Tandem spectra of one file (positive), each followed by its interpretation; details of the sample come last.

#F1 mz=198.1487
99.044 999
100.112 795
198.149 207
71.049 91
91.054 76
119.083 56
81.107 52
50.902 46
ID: Ion C11H20NO2+, likely [M+H]+ of C11H19NO2; structure open. RT = 3.1 min.
Structure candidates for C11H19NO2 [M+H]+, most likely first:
  N-cyclohexyl-4-oxopentanamide, CC(=O)CCC(=O)NC1CCCCC1: 0.36
  not listed: 0.64
Peak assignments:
  71.049: C4H7O+
  91.054: C7H7+
  99.044: C5H7O2+ (loss of C6H13N)
  100.112: C6H14N+ (loss of C5H6O2)
  198.149: precursor

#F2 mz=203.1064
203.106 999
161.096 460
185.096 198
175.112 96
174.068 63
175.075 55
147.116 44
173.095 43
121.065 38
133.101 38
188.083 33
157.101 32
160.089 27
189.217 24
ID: Ion formula C13H15O2+; adduct and structure open. RT = 5.0 min.
Peak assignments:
  121.065: C8H9O+ (loss of C5H6O)
  133.101: C10H13+ (loss of C3H2O2)
  147.116: C11H15+ (loss of C2O2)
  157.101: C12H13+ (loss of CH2O2)
  161.096: C11H13O+ (loss of C2H2O)
  173.095: C12H13O+ (loss of CH2O)
  174.068: C11H10O2+•
  175.075: C11H11O2+ (loss of C2H4)
  175.112: C12H15O+ (loss of CO)
  185.096: C13H13O+ (loss of H2O)
  203.106: precursor

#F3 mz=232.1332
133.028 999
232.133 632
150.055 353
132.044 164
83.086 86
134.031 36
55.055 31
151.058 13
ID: Ion C14H18NO2+, likely [M+H]+ of C14H17NO2; structure open. RT = 4.0 min.
Structure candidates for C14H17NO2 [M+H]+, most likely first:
  3-(cyclohexylamino)-3H-2-benzofuran-1-one, O=C1OC(NC2CCCCC2)c2ccccc21: 0.31
  2-cyclohexyl-3-hydroxy-3H-isoindol-1-one, O=C1c2ccccc2C(O)N1C1CCCCC1: 0.03
  not listed: 0.66
Peak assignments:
  83.086: C6H11+
  132.044: C8H6NO+
  133.028: C8H5O2+ (loss of C6H13N)
  150.055: C8H8NO2+ (loss of C6H10)
  232.133: precursor

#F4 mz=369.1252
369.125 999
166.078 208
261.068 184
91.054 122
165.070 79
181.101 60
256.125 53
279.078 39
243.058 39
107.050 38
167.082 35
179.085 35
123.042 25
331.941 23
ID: Ion C21H22O4P+, likely [M+H]+ of C21H21O4P; structure open. RT = 7.1 min.
Structure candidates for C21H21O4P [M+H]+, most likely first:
  Tri-o-tolyl phosphate, Cc1ccccc1OP(=O)(Oc1ccccc1C)Oc1ccccc1C: 0.30
  Tris(4-methylphenyl) phosphate, Cc1ccc(OP(=O)(Oc2ccc(C)cc2)Oc2ccc(C)cc2)cc1: 0.22
  Tri-m-Tolyl Phosphate, Cc1cccc(OP(=O)(Oc2cccc(C)c2)Oc2cccc(C)c2)c1: 0.21
  not listed: 0.27
Peak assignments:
  91.054: C7H7+
  107.050: C7H7O+
  165.070: C13H9+
  166.078: C13H10+•
  179.085: C14H11+
  181.101: C14H13+
  256.125: C20H16+•
  261.068: C14H14O3P+
  279.078: C14H16O4P+ (loss of C7H6)
  369.125: precursor

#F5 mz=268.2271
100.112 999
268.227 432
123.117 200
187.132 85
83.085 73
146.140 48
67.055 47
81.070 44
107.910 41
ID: Ion formula C16H30NO2+; adduct and structure open. RT = 4.9 min.
Peak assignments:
  67.055: C5H7+
  81.070: C6H9+
  83.085: C6H11+
  100.112: C6H14N+
  123.117: C9H15+
  268.227: precursor

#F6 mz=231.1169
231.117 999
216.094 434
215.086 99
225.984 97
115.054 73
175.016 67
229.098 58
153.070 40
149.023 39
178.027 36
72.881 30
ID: Ion formula C18H15+; adduct and structure open. RT = 4.5 min.
Peak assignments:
  115.054: C9H7+
  153.070: C12H9+ (loss of C6H6)
  215.086: C17H11+ (loss of CH4)
  216.094: C17H12+•
  231.117: precursor

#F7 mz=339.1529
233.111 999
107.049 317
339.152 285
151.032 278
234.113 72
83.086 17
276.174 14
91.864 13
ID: Ion C20H23N2OS+, likely [M+H]+ of C20H22N2OS; structure open. RT = 4.6 min.
Peak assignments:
  107.049: C7H7O+
  151.032: C7H7N2S+
  233.111: C13H17N2S+
  339.152: precursor

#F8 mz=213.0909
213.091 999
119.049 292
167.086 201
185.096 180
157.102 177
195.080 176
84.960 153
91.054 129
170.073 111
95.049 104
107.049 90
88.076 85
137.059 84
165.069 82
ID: Ion formula C14H13O2+; adduct and structure open. RT = 4.7 min.
Peak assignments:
  91.054: C7H7+
  95.049: C6H7O+
  107.049: C7H7O+
  119.049: C8H7O+ (loss of C6H6O)
  137.059: C8H9O2+ (loss of C6H4)
  157.102: C12H13+ (loss of C2O2)
  165.069: C13H9+ (loss of CH4O2)
  167.086: C13H11+ (loss of CH2O2)
  170.073: C12H10O+•
  185.096: C13H13O+ (loss of CO)
  195.080: C14H11O+ (loss of H2O)
  213.091: precursor

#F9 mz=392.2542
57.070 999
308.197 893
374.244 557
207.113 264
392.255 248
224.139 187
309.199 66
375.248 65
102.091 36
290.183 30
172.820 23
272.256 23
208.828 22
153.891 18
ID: Ion C21H34N3O4+, likely [M+H]+ of C21H33N3O4; structure open. RT = 5.8 min.
Structure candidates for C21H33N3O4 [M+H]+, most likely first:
  CC(C)(C)C(=O)Nc1cc(NC(=O)C(C)(C)C)c(O)c(NC(=O)C(C)(C)C)c1 (in silico): 0.19
  not listed: 0.81
Peak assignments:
  57.070: C4H9+
  207.113: C11H15N2O2+
  224.139: C11H18N3O2+
  308.197: C16H26N3O3+ (loss of C5H8O)
  374.244: C21H32N3O3+ (loss of H2O)
  392.255: precursor

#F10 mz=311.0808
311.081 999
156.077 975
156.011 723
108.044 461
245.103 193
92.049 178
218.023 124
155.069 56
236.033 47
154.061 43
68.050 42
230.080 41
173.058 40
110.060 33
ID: Putatively Sulfadimethoxine (C12H14N4O4S, [M+H]+): COc1cc(NS(=O)(=O)c2ccc(N)cc2)nc(OC)n1 Could also be Sulfadoxine (COc1ncnc(NS(=O)(=O)c2ccc(N)cc2)c1OC). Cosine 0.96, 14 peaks. RT = 3.5 min.
Peak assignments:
  68.050: C4H6N+
  92.049: C6H6N+
  108.044: C6H6NO+
  110.060: C6H8NO+
  154.061: C6H8N3O2+
  156.011: C6H6NO2S+
  156.077: C6H10N3O2+
  218.023: C6H8N3O4S+ (loss of C6H7N)
  245.103: C12H13N4O2+ (loss of H2O2S)
  311.081: precursor

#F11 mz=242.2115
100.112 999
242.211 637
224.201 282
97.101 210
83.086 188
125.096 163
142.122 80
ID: Ion C14H28NO2+, likely [M+H]+ of C14H27NO2; structure open. RT = 4.0 min.
Structure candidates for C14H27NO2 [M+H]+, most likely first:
  O=C(CCCCCCCO)NC1CCCCC1 (in silico): 0.15
  not listed: 0.85
Peak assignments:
  83.086: C6H11+
  97.101: C7H13+
  100.112: C6H14N+
  125.096: C8H13O+
  142.122: C8H16NO+
  224.201: C14H26NO+ (loss of H2O)
  242.211: precursor

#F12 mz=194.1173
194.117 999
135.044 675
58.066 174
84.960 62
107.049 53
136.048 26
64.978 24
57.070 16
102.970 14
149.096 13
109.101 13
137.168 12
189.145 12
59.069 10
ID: Ion formula C11H16NO2+; adduct and structure open. RT = 4.8 min.
Structure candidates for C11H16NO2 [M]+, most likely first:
  (4-carboxyphenyl)methyl-trimethylazanium, C[N+](C)(C)Cc1ccc(C(=O)O)cc1: 0.32
  (3-carboxyphenyl)methyl-trimethylazanium, C[N+](C)(C)Cc1cccc(C(=O)O)c1: 0.05
  not listed: 0.63
Peak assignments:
  58.066: C3H8N+
  107.049: C7H7O+ (loss of C4H9NO)
  135.044: C8H7O2+ (loss of C3H9N)
  194.117: precursor

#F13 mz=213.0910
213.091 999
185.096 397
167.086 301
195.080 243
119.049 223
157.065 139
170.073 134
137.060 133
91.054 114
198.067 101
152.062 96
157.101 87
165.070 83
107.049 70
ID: Ion formula C14H13O2+; adduct and structure open. RT = 3.4 min.
Peak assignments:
  91.054: C7H7+
  107.049: C7H7O+
  119.049: C8H7O+ (loss of C6H6O)
  137.060: C8H9O2+ (loss of C6H4)
  152.062: C12H8+•
  157.065: C11H9O+ (loss of C3H4O)
  157.101: C12H13+ (loss of C2O2)
  165.070: C13H9+ (loss of CH4O2)
  167.086: C13H11+ (loss of CH2O2)
  170.073: C12H10O+•
  185.096: C13H13O+ (loss of CO)
  195.080: C14H11O+ (loss of H2O)
  198.067: C13H10O2+•
  213.091: precursor

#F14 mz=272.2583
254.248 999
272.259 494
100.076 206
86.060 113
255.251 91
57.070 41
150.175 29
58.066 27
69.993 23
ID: Ion C16H34NO2+, likely [M+H]+ of C16H33NO2; structure open. RT = 5.2 min.
Structure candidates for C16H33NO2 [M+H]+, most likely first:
  CCCCCCCCCCCCN1CCOC(O)C1 (in silico): 0.11
  not listed: 0.89
Peak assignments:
  57.070: C4H9+
  86.060: C4H8NO+
  100.076: C5H10NO+
  254.248: C16H32NO+ (loss of H2O)
  272.259: precursor

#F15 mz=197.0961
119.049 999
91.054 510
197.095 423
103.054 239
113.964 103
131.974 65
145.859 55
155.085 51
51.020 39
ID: Ion formula C14H13O+; adduct and structure open. RT = 4.8 min.
Peak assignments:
  91.054: C7H7+
  103.054: C8H7+ (loss of C6H6O)
  119.049: C8H7O+ (loss of C6H6)
  155.085: C12H11+ (loss of C2H2O)
  197.095: precursor

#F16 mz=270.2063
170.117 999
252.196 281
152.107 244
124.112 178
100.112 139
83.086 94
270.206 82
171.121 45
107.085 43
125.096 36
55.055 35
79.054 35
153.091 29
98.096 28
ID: Ion C15H28NO3+, likely [M+H]+ of C15H27NO3; structure open. RT = 4.3 min.
Peak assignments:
  83.086: C6H11+
  100.112: C6H14N+
  107.085: C8H11+
  124.112: C8H14N+
  152.107: C9H14NO+
  170.117: C9H16NO2+
  252.196: C15H26NO2+ (loss of H2O)
  270.206: precursor

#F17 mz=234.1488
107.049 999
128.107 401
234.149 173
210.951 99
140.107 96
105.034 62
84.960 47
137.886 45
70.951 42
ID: Ion formula C14H20NO2+; adduct and structure open. RT = 4.6 min.
Peak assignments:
  105.034: C7H5O+
  107.049: C7H7O+
  128.107: C7H14NO+
  140.107: C8H14NO+ (loss of C6H6O)
  234.149: precursor

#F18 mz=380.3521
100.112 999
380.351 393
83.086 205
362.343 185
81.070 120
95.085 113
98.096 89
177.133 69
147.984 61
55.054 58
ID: Ion C24H46NO2+, likely [M+H]+ of C24H45NO2; structure open. RT = 8.0 min.
Peak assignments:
  55.054: C4H7+
  81.070: C6H9+
  83.086: C6H11+
  95.085: C7H11+
  98.096: C6H12N+
  100.112: C6H14N+
  380.351: precursor

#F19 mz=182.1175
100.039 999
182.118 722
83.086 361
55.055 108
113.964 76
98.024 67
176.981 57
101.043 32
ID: Ion C10H16NO2+, likely [M+H]+ of C10H15NO2; structure open. RT = 3.5 min.
Structure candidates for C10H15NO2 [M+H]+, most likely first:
  O=CC=CC(=O)NC1CCCCC1 (in silico): 0.14
  not listed: 0.86
Peak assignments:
  55.055: C4H7+
  83.086: C6H11+ (loss of C4H5NO2)
  98.024: C4H4NO2+ (loss of C6H12)
  100.039: C4H6NO2+ (loss of C6H10)
  182.118: precursor

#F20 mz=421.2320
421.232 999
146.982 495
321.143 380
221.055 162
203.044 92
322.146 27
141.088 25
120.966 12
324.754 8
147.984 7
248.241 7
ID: Ion C18H39NaO7P+, likely [M+Na]+ of C18H39O7P; structure open. RT = 6.5 min.
Structure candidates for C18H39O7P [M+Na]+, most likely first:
  Tri(butoxyethyl)phosphate, CCCCOCCOP(=O)(OCCOCCCC)OCCOCCCC: 0.17
  not listed: 0.83
Peak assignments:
  141.088: C6H14NaO2+
  146.982: C2H5NaO4P+
  203.044: C6H13NaO4P+
  221.055: C6H15NaO5P+
  321.143: C12H27NaO6P+
  421.232: precursor

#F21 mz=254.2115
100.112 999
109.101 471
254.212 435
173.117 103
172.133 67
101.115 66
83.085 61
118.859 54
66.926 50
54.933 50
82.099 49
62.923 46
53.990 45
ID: Ion formula C15H28NO2+; adduct and structure open. RT = 4.5 min.
Peak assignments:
  83.085: C6H11+
  100.112: C6H14N+
  109.101: C8H13+
  172.133: C9H18NO2+ (loss of C6H10)
  254.212: precursor

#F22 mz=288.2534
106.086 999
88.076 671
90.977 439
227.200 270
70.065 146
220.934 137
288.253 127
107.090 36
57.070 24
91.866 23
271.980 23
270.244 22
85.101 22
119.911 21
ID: [M+H]+ of Lauryl diethanolamide (C16H33NO3); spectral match. CCCCCCCCCCCC(=O)N(CCO)CCO Chain isomers are possible. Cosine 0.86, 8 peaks. RT = 5.5 min.
Peak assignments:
  57.070: C4H9+
  70.065: C4H8N+
  85.101: C6H13+
  88.076: C4H10NO+
  106.086: C4H12NO2+
  227.200: C14H27O2+ (loss of C2H7NO)
  270.244: C16H32NO2+ (loss of H2O)
  288.253: precursor

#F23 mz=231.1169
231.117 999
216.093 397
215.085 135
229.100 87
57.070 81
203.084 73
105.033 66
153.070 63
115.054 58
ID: Ion formula C18H15+; adduct and structure open. RT = 5.1 min.
Peak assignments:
  115.054: C9H7+
  153.070: C12H9+ (loss of C6H6)
  215.085: C17H11+ (loss of CH4)
  216.093: C17H12+•
  231.117: precursor

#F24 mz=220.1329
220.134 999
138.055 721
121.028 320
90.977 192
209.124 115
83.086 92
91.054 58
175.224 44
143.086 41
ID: Ion C13H18NO2+, likely [M+H]+ of C13H17NO2; structure open. RT = 5.3 min.
Structure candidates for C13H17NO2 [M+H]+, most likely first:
  N-cyclohexyl-4-hydroxybenzamide, O=C(NC1CCCCC1)c1ccc(O)cc1: 0.18
  N-cyclohexyl-2-hydroxybenzamide, O=C(NC1CCCCC1)c1ccccc1O: 0.08
  not listed: 0.74
Peak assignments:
  83.086: C6H11+
  91.054: C7H7+
  121.028: C7H5O2+ (loss of C6H13N)
  138.055: C7H8NO2+ (loss of C6H10)
  143.086: C11H11+ (loss of C2H7NO2)
  220.134: precursor

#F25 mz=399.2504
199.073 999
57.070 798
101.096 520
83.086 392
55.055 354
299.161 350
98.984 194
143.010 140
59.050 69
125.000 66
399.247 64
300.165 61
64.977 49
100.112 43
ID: C18H39O7P, seen as [M+H]+; assigned to Tri(butoxyethyl)phosphate, CCCCOCCOP(=O)(OCCOCCCC)OCCOCCCC. RT = 6.5 min.
Structure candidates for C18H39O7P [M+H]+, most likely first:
  Tri(butoxyethyl)phosphate, CCCCOCCOP(=O)(OCCOCCCC)OCCOCCCC: 0.97
  not listed: 0.03
Peak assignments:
  55.055: C4H7+
  57.070: C4H9+ (piece *CCCC)
  59.050: C3H7O+
  83.086: C6H11+
  98.984: H4O4P+
  101.096: C6H13O+ (piece *CCOCCCC)
  125.000: C2H6O4P+
  143.010: C2H8O5P+
  199.073: C6H16O5P+
  299.161: C12H28O6P+ (piece *OP(=O)(OCCOCCCC)OCCOCCCC)
  399.247: precursor

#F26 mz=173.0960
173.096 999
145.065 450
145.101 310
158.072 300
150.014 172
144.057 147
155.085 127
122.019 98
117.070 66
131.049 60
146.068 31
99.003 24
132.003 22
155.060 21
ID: Ion formula C12H13O+; adduct and structure open. RT = 4.7 min.
Peak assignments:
  117.070: C9H9+ (loss of C3H4O)
  131.049: C9H7O+ (loss of C3H6)
  144.057: C10H8O+•
  145.065: C10H9O+ (loss of C2H4)
  145.101: C11H13+ (loss of CO)
  155.085: C12H11+ (loss of H2O)
  158.072: C11H10O+•
  173.096: precursor

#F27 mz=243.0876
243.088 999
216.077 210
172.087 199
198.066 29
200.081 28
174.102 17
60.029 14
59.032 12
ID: C12H10N4O2, seen as [M+H]+; assigned to lumichrome, Cc1cc2nc3[nH]c(=O)[nH]c(=O)c3nc2cc1C. Class: Pteridines and derivatives. RT = 3.2 min.
Structure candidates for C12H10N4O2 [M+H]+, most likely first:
  lumichrome, Cc1cc2nc3[nH]c(=O)[nH]c(=O)c3nc2cc1C: 0.95
  not listed: 0.05
Peak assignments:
  172.087: C10H10N3+ (loss of C2HNO2)
  198.066: C11H8N3O+ (loss of CH3NO)
  200.081: C11H10N3O+ (loss of HNCO)
  216.077: C11H10N3O2+ (loss of HCN)
  243.088: precursor

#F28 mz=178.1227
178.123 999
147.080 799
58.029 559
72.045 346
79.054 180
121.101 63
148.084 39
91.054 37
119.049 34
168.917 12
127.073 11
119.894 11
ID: Ion C11H16NO+, likely [M+H]+ of C11H15NO; structure open. RT = 4.2 min.
Structure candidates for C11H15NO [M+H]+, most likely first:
  N-methyl-4-propylbenzamide, CCCc1ccc(C(=O)NC)cc1: 0.10
  N-methyl-4-propan-2-ylbenzamide, CNC(=O)c1ccc(C(C)C)cc1: 0.04
  not listed: 0.86
Peak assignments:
  58.029: C2H4NO+
  72.045: C3H6NO+
  79.054: C6H7+ (loss of C5H9NO)
  91.054: C7H7+ (loss of C4H9NO)
  119.049: C8H7O+ (loss of C3H9N)
  121.101: C9H13+ (loss of C2H3NO)
  147.080: C10H11O+ (loss of CH5N)
  178.123: precursor

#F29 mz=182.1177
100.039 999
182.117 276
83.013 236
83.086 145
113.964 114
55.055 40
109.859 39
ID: Ion C10H16NO2+, likely [M+H]+ of C10H15NO2; structure open. RT = 2.8 min.
Structure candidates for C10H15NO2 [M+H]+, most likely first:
  O=CC=CC(=O)NC1CCCCC1 (in silico): 0.14
  not listed: 0.86
Peak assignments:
  83.013: C4H3O2+ (loss of C6H13N)
  83.086: C6H11+ (loss of C4H5NO2)
  100.039: C4H6NO2+ (loss of C6H10)
  182.117: precursor

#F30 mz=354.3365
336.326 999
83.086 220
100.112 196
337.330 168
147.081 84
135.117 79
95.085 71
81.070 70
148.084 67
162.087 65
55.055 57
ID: Ion formula C22H44NO2+; adduct and structure open. RT = 6.9 min.
Structure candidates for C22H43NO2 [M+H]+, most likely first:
  O=C(CCCCCCCCCCCCCCCO)NC1CCCCC1 (in silico): 0.09
  12-hydroxy-1-pyrrolidin-1-yloctadecan-1-one, CCCCCCC(O)CCCCCCCCCCC(=O)N1CCCC1: 0.03
  not listed: 0.88
Peak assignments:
  55.055: C4H7+
  81.070: C6H9+
  83.086: C6H11+
  95.085: C7H11+
  100.112: C6H14N+
  135.117: C10H15+
  336.326: C22H42NO+ (loss of H2O)

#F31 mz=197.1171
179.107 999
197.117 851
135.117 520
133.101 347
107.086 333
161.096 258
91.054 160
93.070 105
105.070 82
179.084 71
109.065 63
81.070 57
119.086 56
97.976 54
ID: Loliolide, C11H16O3, [M+H]+, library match (level 2). SMILES CC1(C)CC(O)CC2(C)OC(=O)C=C12. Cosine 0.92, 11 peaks. RT = 2.9 min.
Peak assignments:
  81.070: C6H9+
  91.054: C7H7+
  93.070: C7H9+
  105.070: C8H9+ (loss of C3H8O3)
  107.086: C8H11+ (loss of C3H6O3)
  109.065: C7H9O+ (loss of C4H8O2)
  119.086: C9H11+ (loss of C2H6O3)
  133.101: C10H13+ (loss of CH2O2 + H2O)
  135.117: C10H15+ (loss of CH2O3)
  161.096: C11H13O+ (loss of 2 H2O)
  179.107: C11H15O2+ (loss of H2O)
  197.117: precursor

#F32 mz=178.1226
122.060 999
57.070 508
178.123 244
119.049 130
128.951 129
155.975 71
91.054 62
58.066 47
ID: Ion C11H16NO+, likely [M+H]+ of C11H15NO; structure open. RT = 5.7 min.
Structure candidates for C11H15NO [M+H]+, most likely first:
  n-tert-butyl-alpha-phenylnitrone, CC(C)(C)[N+]([O-])=Cc1ccccc1: 0.49
  N-butyl-1-phenylmethanimine oxide, CCCC[N+]([O-])=Cc1ccccc1: 0.06
  not listed: 0.45
Peak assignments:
  57.070: C4H9+
  58.066: C3H8N+
  91.054: C7H7+ (loss of C4H9NO)
  119.049: C8H7O+ (loss of C3H9N)
  122.060: C7H8NO+ (loss of C4H8)
  178.123: precursor

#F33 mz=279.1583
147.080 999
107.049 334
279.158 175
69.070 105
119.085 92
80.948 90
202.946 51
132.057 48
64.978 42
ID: Ion formula C16H23O4+; adduct and structure open. RT = 3.7 min.
Peak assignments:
  69.070: C5H9+
  107.049: C7H7O+
  119.085: C9H11+
  147.080: C10H11O+
  279.158: precursor

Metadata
Source: Marinobacter
Acquired on: Q Exactive
Preparation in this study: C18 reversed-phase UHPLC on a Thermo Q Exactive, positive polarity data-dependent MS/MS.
Data set: Bacterial inhibitory zone exp 20190118
Accession: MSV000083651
